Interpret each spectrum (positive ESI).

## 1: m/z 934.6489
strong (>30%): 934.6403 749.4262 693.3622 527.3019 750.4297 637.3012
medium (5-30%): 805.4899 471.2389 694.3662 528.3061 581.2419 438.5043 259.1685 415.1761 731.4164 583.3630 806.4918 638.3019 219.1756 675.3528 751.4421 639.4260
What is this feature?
Not annotated. It comes off at 15.4 min.

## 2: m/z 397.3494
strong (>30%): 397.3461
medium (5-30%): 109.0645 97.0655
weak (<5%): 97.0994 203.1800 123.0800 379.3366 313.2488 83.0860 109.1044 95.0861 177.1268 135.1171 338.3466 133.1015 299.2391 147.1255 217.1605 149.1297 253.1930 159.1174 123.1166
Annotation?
Likely formula C28H44O ([M+H]+, ion C28H45O+). Class: Steroids and steroid derivatives. It comes off at 15.4 min.
Possible structures for C28H44O [M+H]+ (probability): Ergosta-4,24(28)-dien-3-one, C=C(CCC(C)C1CCC2C3CCC4=CC(=O)CCC4(C)C3CCC12C)C(C)C, p=30%; CCC(C=CCC1CCC2C3CCC4=CC(=O)CCC4(C)C3CCC12C)C(C)C, p=4%; not listed, p=66%
Fragment ions: 83.0860: C6H11+; 95.0861: C7H11+; 97.0655: C6H9O+; 97.0994: C7H13+; 109.0645: C7H9O+; 123.0800: C8H11O+; 123.1166: C9H15+; 133.1015: C10H13+; 135.1171: C10H15+; 159.1174: C12H15+; 177.1268: C12H17O+; 203.1800: C15H23+ (C13H22O lost); 217.1605: C15H21O+ (C13H24 lost); 253.1930: C19H25+ (C9H20O lost); 299.2391: C21H31O+ (C7H14 lost); 313.2488: C22H33O+ (C6H12 lost); 379.3366: C28H43+ (H2O lost); 397.3461: C28H45O+ precursor

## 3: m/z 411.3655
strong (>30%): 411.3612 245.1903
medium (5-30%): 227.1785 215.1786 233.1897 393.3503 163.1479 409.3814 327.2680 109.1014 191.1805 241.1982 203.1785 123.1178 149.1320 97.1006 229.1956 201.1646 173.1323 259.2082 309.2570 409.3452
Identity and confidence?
Composition C29H47O+; not identified further. Class: Steroids and steroid derivatives. It comes off at 15.6 min.
Fragment ions: 97.1006: C7H13+; 109.1014: C8H13+; 123.1178: C9H15+; 163.1479: C12H19+; 173.1323: C13H17+; 191.1805: C14H23+; 201.1646: C15H21+; 203.1785: C15H23+; 215.1786: C16H23+ (C13H24O lost); 227.1785: C17H23+ (C12H24O lost); 229.1956: C17H25+ (C12H22O lost); 233.1897: C16H25O+ (C13H22 lost); 245.1903: C17H25O+ (C12H22 lost); 309.2570: C23H33+ (C6H14O lost); 327.2680: C23H35O+ (C6H12 lost); 393.3503: C29H45+ (H2O lost); 411.3612: C29H47O+ precursor

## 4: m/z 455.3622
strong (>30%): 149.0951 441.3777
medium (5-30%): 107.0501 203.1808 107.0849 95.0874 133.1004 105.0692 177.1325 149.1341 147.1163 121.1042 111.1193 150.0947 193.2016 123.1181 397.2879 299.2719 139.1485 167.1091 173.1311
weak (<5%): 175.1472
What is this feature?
Composition C29H47N2O2+; not identified further. This ion alone may not settle the call. It comes off at 15.7 min.
Fragment ions: 105.0692: C8H9+; 107.0501: C7H7O+; 107.0849: C8H11+; 123.1181: C9H15+; 133.1004: C10H13+; 139.1485: C10H19+; 147.1163: C11H15+; 149.0951: C10H13O+; 173.1311: C13H17+; 175.1472: C13H19+; 203.1808: C15H23+; 397.2879: C25H37N2O2+ (C4H10 lost)

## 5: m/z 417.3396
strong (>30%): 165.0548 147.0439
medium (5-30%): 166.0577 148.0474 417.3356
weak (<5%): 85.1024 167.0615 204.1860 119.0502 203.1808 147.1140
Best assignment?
Likely formula C27H44O3 ([M+H]+, ion C27H45O3+). Class: Cinnamic acids and derivatives. It comes off at 15.7 min.
Possible structures for C27H44O3 [M+H]+ (probability): Octadecyl cis-p-coumarate, CCCCCCCCCCCCCCCCCCOC(=O)C=Cc1ccc(O)cc1, p=45%; 3-(4-octadecoxyphenyl)prop-2-enoic acid, CCCCCCCCCCCCCCCCCCOc1ccc(C=CC(=O)O)cc1, p=16%; not listed, p=39%
Fragment ions: 147.0439: C9H7O2+; 165.0548: C9H9O3+; 417.3356: C27H45O3+ precursor

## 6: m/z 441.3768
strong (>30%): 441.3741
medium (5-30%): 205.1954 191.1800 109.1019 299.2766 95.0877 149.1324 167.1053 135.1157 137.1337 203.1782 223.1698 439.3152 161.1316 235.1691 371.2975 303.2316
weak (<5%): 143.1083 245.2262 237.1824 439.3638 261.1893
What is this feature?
Composition C30H49O2+; not identified further. It comes off at 15.7 min.
Fragment ions: 109.1019: C8H13+; 135.1157: C10H15+; 137.1337: C10H17+; 161.1316: C12H17+; 167.1053: C10H15O2+; 191.1800: C14H23+; 203.1782: C15H23+; 205.1954: C15H25+; 223.1698: C14H23O2+; 235.1691: C15H23O2+; 237.1824: C15H25O2+; 245.2262: C18H29+ (C12H20O2 lost); 303.2316: C20H31O2+ (C10H18 lost); 371.2975: C25H39O2+ (C5H10 lost); 441.3741: C30H49O2+ precursor

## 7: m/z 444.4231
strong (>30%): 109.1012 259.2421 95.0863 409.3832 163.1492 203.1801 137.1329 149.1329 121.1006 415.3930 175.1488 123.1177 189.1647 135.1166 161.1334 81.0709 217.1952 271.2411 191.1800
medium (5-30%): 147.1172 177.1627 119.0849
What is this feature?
Likely formula C30H50O ([M+NH4]+, ion C30H54NO+). It comes off at 15.8 min.
Possible structures (probability): 2,3-Oxidosqualene, CC(C)=CCCC(C)=CCCC(C)=CCCC=C(C)CCC=C(C)CCC1OC1(C)C as [M+NH4]+, p=18%; C=CC(C)(O)CCC=C(C)CCC=C(C)CCC=C(C)CCC=C(C)CCC=C(C)C as [M+NH4]+, p=4%; 12-hydroxysqualene, CC(C)=CCCC(C)=CCCC(C)=CCC(O)C=C(C)CCC=C(C)CCC=C(C)C as [M+NH4]+, p=3%; CC(C)=CCCC(C)(O)C1CCC2(C)C1CCC1C3(C)CCC(N)C(C)(C)C3CCC12C as [M+H]+, p=3%; not listed, p=72%
Fragment ions: 81.0709: C6H9+; 95.0863: C7H11+; 109.1012: C8H13+; 119.0849: C9H11+; 123.1177: C9H15+; 135.1166: C10H15+; 137.1329: C10H17+; 147.1172: C11H15+; 161.1334: C12H17+; 163.1492: C12H19+; 175.1488: C13H19+; 177.1627: C13H21+; 189.1647: C14H21+; 191.1800: C14H23+; 203.1801: C15H23+; 217.1952: C16H25+; 259.2421: C19H31+ (C11H23NO lost); 271.2411: C20H31+ (C10H23NO lost); 409.3832: C30H49+ (H2O + NH3 lost); 415.3930: C29H51O+ (CH3N lost)

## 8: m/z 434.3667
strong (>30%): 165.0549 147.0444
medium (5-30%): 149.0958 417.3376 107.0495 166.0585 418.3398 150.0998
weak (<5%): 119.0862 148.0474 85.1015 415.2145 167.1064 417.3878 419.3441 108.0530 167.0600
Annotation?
Composition C27H48NO3+; not identified further. It comes off at 15.8 min.
Fragment ions: 107.0495: C7H7O+; 147.0444: C9H7O2+; 149.0958: C10H13O+; 165.0549: C9H9O3+; 417.3376: C27H45O3+ (NH3 lost)

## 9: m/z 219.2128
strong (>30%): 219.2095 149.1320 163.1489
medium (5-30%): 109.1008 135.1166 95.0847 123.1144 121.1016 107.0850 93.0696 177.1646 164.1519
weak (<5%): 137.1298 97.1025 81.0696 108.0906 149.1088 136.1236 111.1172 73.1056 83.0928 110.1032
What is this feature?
Composition C16H27+; not identified further. It comes off at 16.1 min.
Fragment ions: 81.0696: C6H9+ (C10H18 lost); 93.0696: C7H9+ (C9H18 lost); 95.0847: C7H11+ (C9H16 lost); 97.1025: C7H13+ (C9H14 lost); 107.0850: C8H11+ (C8H16 lost); 109.1008: C8H13+ (C8H14 lost); 111.1172: C8H15+ (C8H12 lost); 135.1166: C10H15+ (C6H12 lost); 163.1489: C12H19+ (C4H8 lost); 177.1646: C13H21+ (C3H6 lost); 219.2095: C16H27+ precursor

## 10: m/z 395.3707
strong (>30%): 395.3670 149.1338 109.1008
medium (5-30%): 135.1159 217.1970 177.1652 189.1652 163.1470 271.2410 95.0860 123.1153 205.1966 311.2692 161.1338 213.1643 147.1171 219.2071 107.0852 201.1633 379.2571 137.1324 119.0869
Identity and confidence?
Composition C29H47+; not identified further. Class: Steroids and steroid derivatives. It comes off at 16.1 min.
Fragment ions: 95.0860: C7H11+; 107.0852: C8H11+; 109.1008: C8H13+; 119.0869: C9H11+; 123.1153: C9H15+; 135.1159: C10H15+; 137.1324: C10H17+; 147.1171: C11H15+; 161.1338: C12H17+; 163.1470: C12H19+; 177.1652: C13H21+; 189.1652: C14H21+; 201.1633: C15H21+ (C14H26 lost); 205.1966: C15H25+ (C14H22 lost); 213.1643: C16H21+ (C13H26 lost); 217.1970: C16H25+ (C13H22 lost); 271.2410: C20H31+ (C9H16 lost); 311.2692: C23H35+ (C6H12 lost); 395.3670: C29H47+ precursor

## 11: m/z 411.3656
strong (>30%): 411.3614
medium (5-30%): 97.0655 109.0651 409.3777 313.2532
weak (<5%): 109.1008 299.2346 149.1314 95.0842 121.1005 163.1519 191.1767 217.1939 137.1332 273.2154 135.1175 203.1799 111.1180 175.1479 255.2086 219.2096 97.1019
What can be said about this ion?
Likely formula C29H46O ([M+H]+, ion C29H47O+). Class: Steroids and steroid derivatives. It comes off at 16.3 min.
Possible structures for C29H46O [M+H]+ (probability): Stigmasta-4,22-dien-3-one, CCC(C=CC(C)C1CCC2C3CCC4=CC(=O)CCC4(C)C3CCC12C)C(C)C, p=21%; C=C(CCC(C)C1CCC2C3CCC4=CC(=O)CCC4(C)C3CCC12C)C(C)CC, p=3%; not listed, p=76%
Fragment ions: 95.0842: C7H11+; 97.0655: C6H9O+; 97.1019: C7H13+; 109.0651: C7H9O+; 109.1008: C8H13+; 111.1180: C8H15+; 135.1175: C10H15+; 137.1332: C10H17+; 175.1479: C13H19+; 203.1799: C15H23+; 217.1939: C16H25+ (C13H22O lost); 219.2096: C16H27+ (C13H20O lost); 255.2086: C19H27+ (C10H20O lost); 299.2346: C21H31O+ (C8H16 lost); 313.2532: C22H33O+ (C7H14 lost); 411.3614: C29H47O+ precursor

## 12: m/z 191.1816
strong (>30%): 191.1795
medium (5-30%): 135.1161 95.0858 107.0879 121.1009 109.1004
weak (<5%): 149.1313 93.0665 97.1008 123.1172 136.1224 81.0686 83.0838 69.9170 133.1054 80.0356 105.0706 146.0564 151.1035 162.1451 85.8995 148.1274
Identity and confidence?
Composition C14H23+; not identified further. May be an in-source fragment. It comes off at 16.4 min.
Fragment ions: 81.0686: C6H9+ (C8H14 lost); 83.0838: C6H11+ (C8H12 lost); 95.0858: C7H11+ (C7H12 lost); 97.1008: C7H13+ (C7H10 lost); 105.0706: C8H9+ (C6H14 lost); 109.1004: C8H13+ (C6H10 lost); 123.1172: C9H15+ (C5H8 lost); 135.1161: C10H15+ (C4H8 lost); 191.1795: C14H23+ precursor

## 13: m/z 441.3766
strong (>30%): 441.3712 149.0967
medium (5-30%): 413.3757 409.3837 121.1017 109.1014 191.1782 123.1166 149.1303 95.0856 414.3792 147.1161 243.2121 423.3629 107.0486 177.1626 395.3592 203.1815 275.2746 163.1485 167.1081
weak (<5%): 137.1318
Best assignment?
Composition C30H49O2+; not identified further. It comes off at 16.6 min.
Fragment ions: 95.0856: C7H11+; 107.0486: C7H7O+; 109.1014: C8H13+; 123.1166: C9H15+; 137.1318: C10H17+; 147.1161: C11H15+; 149.0967: C10H13O+; 163.1485: C12H19+; 167.1081: C10H15O2+; 177.1626: C13H21+; 191.1782: C14H23+; 243.2121: C18H27+ (C12H22O2 lost); 275.2746: C20H35+ (C10H14O2 lost); 413.3757: C29H49O+ (CO lost); 423.3629: C30H47O+ (H2O lost); 441.3712: C30H49O2+ precursor

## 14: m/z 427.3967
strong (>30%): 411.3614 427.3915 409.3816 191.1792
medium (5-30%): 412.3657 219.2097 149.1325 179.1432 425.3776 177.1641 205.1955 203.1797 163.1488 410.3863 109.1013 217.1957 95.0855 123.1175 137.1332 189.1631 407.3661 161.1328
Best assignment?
Composition C30H51O+; not identified further. Class: Prenol lipids. It comes off at 16.7 min.
Fragment ions: 95.0855: C7H11+; 109.1013: C8H13+; 123.1175: C9H15+; 137.1332: C10H17+; 161.1328: C12H17+; 163.1488: C12H19+; 177.1641: C13H21+; 179.1432: C12H19O+; 189.1631: C14H21+; 191.1792: C14H23+; 203.1797: C15H23+; 205.1955: C15H25+; 217.1957: C16H25+; 219.2097: C16H27+; 409.3816: C30H49+ (H2O lost); 411.3614: C29H47O+ (CH4 lost); 427.3915: C30H51O+ precursor

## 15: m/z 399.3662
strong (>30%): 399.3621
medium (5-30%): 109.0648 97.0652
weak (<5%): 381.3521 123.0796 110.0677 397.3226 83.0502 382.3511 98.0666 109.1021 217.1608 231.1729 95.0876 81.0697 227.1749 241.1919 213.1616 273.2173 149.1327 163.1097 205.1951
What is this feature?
Likely formula C28H46O ([M+H]+, ion C28H47O+). Class: Steroids and steroid derivatives. It comes off at 16.8 min.
Possible structures for C28H46O [M+H]+ (probability): campest-4-en-3-one, CC(C)C(C)CCC(C)C1CCC2C3CCC4=CC(=O)CCC4(C)C3CCC12C, p=29%; CCC(C)CCCC(C)C1CCC2C3CCC4=CC(=O)CCC4(C)C3CCC12C, p=10%; CCC(CCCC1CCC2C3CCC4=CC(=O)CCC4(C)C3CCC12C)C(C)C, p=4%; CC(C)CCCC(C)C1CCC2C3C(C)CC4=CC(=O)CCC4(C)C3CCC12C, p=4%; CC(C)CCCC(C)C1CCC2C3CC(C)C4=CC(=O)CCC4(C)C3CCC12C, p=4%; not listed, p=49%
Fragment ions: 81.0697: C6H9+; 83.0502: C5H7O+; 97.0652: C6H9O+; 109.0648: C7H9O+; 109.1021: C8H13+; 123.0796: C8H11O+; 217.1608: C15H21O+ (C13H26 lost); 231.1729: C16H23O+ (C12H24 lost); 241.1919: C18H25+ (C10H22O lost); 381.3521: C28H45+ (H2O lost); 399.3621: C28H47O+ precursor

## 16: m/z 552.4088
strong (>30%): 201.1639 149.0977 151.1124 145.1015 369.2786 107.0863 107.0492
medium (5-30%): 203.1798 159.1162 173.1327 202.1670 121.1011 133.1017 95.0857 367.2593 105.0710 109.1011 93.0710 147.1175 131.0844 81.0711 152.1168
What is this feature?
Likely formula C35H50O4 ([M+NH4]+, ion C35H54NO4+). It comes off at 16.9 min.
Fragment ions: 81.0711: C6H9+; 93.0710: C7H9+; 95.0857: C7H11+; 105.0710: C8H9+; 107.0492: C7H7O+; 107.0863: C8H11+; 109.1011: C8H13+; 131.0844: C10H11+; 133.1017: C10H13+; 145.1015: C11H13+; 147.1175: C11H15+; 149.0977: C10H13O+; 151.1124: C10H15O+; 159.1162: C12H15+; 173.1327: C13H17+; 201.1639: C15H21+; 203.1798: C15H23+; 367.2593: C25H35O2+ (C10H19NO2 lost); 369.2786: C25H37O2+ (C10H17NO2 lost)

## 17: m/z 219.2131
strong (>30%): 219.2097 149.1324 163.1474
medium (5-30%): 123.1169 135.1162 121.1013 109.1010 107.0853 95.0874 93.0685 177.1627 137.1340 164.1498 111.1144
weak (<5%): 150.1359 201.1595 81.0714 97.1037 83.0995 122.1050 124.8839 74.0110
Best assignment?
Composition C16H27+; not identified further. It comes off at 17.0 min.
Fragment ions: 81.0714: C6H9+ (C10H18 lost); 93.0685: C7H9+ (C9H18 lost); 107.0853: C8H11+ (C8H16 lost); 109.1010: C8H13+ (C8H14 lost); 123.1169: C9H15+ (C7H12 lost); 135.1162: C10H15+ (C6H12 lost); 137.1340: C10H17+ (C6H10 lost); 163.1474: C12H19+ (C4H8 lost); 177.1627: C13H21+ (C3H6 lost); 219.2097: C16H27+ precursor

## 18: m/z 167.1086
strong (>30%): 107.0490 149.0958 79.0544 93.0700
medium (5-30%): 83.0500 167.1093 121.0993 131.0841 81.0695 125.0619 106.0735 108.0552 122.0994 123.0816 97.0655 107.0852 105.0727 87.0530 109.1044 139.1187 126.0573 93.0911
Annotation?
Composition C10H15O2+; not identified further. It comes off at 17.0 min.
Fragment ions: 79.0544: C6H7+ (C4H8O2 lost); 81.0695: C6H9+ (C4H6O2 lost); 83.0500: C5H7O+ (C5H8O lost); 93.0700: C7H9+ (C3H6O2 lost); 97.0655: C6H9O+ (C4H6O lost); 107.0490: C7H7O+ (C3H8O lost); 107.0852: C8H11+ (C2H4O2 lost); 123.0816: C8H11O+ (C2H4O lost); 131.0841: C10H11+ (2 H2O lost); 149.0958: C10H13O+ (H2O lost)

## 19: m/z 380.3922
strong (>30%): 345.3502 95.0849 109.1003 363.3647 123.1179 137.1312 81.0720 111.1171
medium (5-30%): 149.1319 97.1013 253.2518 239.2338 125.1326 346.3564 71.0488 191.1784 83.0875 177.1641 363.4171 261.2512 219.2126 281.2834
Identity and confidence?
Composition C25H50NO+; not identified further. It comes off at 17.0 min.
Fragment ions: 71.0488: C4H7O+; 95.0849: C7H11+; 97.1013: C7H13+; 109.1003: C8H13+; 111.1171: C8H15+; 123.1179: C9H15+; 125.1326: C9H17+; 137.1312: C10H17+; 177.1641: C13H21+; 191.1784: C14H23+ (C11H27NO lost); 239.2338: C16H31O+ (C9H19N lost); 253.2518: C17H33O+ (C8H17N lost); 281.2834: C19H37O+ (C6H13N lost); 345.3502: C25H45+ (H2O + NH3 lost); 363.3647: C25H47O+ (NH3 lost)

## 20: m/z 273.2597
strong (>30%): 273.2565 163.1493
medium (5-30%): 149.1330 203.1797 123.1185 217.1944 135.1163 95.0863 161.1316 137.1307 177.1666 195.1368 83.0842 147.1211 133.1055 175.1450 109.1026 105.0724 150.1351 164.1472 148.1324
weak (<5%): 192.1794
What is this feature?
Composition C20H33+; not identified further. It comes off at 17.2 min.
Fragment ions: 83.0842: C6H11+ (C14H22 lost); 95.0863: C7H11+ (C13H22 lost); 109.1026: C8H13+ (C12H20 lost); 135.1163: C10H15+ (C10H18 lost); 137.1307: C10H17+ (C10H16 lost); 161.1316: C12H17+ (C8H16 lost); 163.1493: C12H19+ (C8H14 lost); 203.1797: C15H23+ (C5H10 lost); 217.1944: C16H25+ (C4H8 lost); 273.2565: C20H33+ precursor

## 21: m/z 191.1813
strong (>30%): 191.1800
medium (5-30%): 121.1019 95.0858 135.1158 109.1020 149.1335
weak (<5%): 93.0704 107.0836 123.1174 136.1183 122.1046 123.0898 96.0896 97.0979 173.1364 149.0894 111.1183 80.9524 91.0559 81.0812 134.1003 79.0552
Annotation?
Composition C14H23+; not identified further. It comes off at 17.3 min.
Fragment ions: 93.0704: C7H9+ (C7H14 lost); 95.0858: C7H11+ (C7H12 lost); 107.0836: C8H11+ (C6H12 lost); 109.1020: C8H13+ (C6H10 lost); 111.1183: C8H15+ (C6H8 lost); 123.1174: C9H15+ (C5H8 lost); 135.1158: C10H15+ (C4H8 lost); 191.1800: C14H23+ precursor

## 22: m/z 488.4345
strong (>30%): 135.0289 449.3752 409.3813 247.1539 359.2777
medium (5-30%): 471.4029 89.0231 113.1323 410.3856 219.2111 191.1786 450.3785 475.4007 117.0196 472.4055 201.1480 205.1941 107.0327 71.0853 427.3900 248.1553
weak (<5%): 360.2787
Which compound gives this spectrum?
Likely formula C28H54O5 ([M+NH4]+, ion C28H58NO5+). It comes off at 17.4 min.
Fragment ions: 71.0853: C5H11+; 89.0231: C3H5O3+; 107.0327: C3H7O4+; 113.1323: C8H17+; 117.0196: C4H5O4+; 135.0289: C4H7O5+; 191.1786: C14H23+; 201.1480: C11H21O3+; 205.1941: C15H25+; 219.2111: C16H27+; 247.1539: C12H23O5+; 359.2777: C20H39O5+ (C8H19N lost); 471.4029: C28H55O5+ (NH3 lost)

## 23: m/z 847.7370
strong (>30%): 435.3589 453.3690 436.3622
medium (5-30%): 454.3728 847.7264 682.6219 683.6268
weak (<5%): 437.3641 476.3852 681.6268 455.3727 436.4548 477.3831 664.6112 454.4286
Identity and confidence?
Composition C58H96NaO2+; not identified further. It comes off at 17.5 min.
Possible structures for C29H48O [2M+Na]+ (probability): Vitamin D5, C=C1CCC(O)CC1=CC=C1CCCC2(C)C1CCC2C(C)CCC(CC)C(C)C, p=18%; not listed, p=82%

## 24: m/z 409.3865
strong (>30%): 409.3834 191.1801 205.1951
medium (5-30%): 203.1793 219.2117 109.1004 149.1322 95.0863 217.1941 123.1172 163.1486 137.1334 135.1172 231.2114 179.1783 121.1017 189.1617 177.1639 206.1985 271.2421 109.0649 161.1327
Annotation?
Level 4: C30H49+. It comes off at 17.6 min.
Fragment ions: 95.0863: C7H11+; 109.1004: C8H13+; 123.1172: C9H15+; 135.1172: C10H15+; 137.1334: C10H17+; 161.1327: C12H17+; 163.1486: C12H19+; 177.1639: C13H21+; 179.1783: C13H23+; 189.1617: C14H21+; 191.1801: C14H23+; 203.1793: C15H23+; 205.1951: C15H25+; 217.1941: C16H25+ (C14H24 lost); 219.2117: C16H27+ (C14H22 lost); 231.2114: C17H27+ (C13H22 lost); 271.2421: C20H31+ (C10H18 lost); 409.3834: C30H49+ precursor

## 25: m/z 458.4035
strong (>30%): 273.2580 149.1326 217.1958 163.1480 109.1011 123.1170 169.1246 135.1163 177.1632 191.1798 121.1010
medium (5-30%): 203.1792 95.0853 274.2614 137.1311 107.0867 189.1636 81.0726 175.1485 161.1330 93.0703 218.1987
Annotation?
Likely formula C30H48O2 ([M+NH4]+, ion C30H52NO2+). Class: Prenol lipids. It comes off at 17.6 min.
Fragment ions: 93.0703: C7H9+; 95.0853: C7H11+; 107.0867: C8H11+; 109.1011: C8H13+; 123.1170: C9H15+; 135.1163: C10H15+; 137.1311: C10H17+; 161.1330: C12H17+; 163.1480: C12H19+; 175.1485: C13H19+; 177.1632: C13H21+; 189.1636: C14H21+; 191.1798: C14H23+; 203.1792: C15H23+; 217.1958: C16H25+; 273.2580: C20H33+ (C10H19NO2 lost)

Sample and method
Source given for the study: eudicotyledons
Acquired on: Maxis II q-TOF
Study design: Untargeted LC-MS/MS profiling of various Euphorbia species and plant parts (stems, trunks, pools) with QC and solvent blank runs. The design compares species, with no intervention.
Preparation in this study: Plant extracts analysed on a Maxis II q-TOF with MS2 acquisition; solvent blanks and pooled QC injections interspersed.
Material: stem
Title: Various plant parts
Tags: Euphorbia, LC-MS
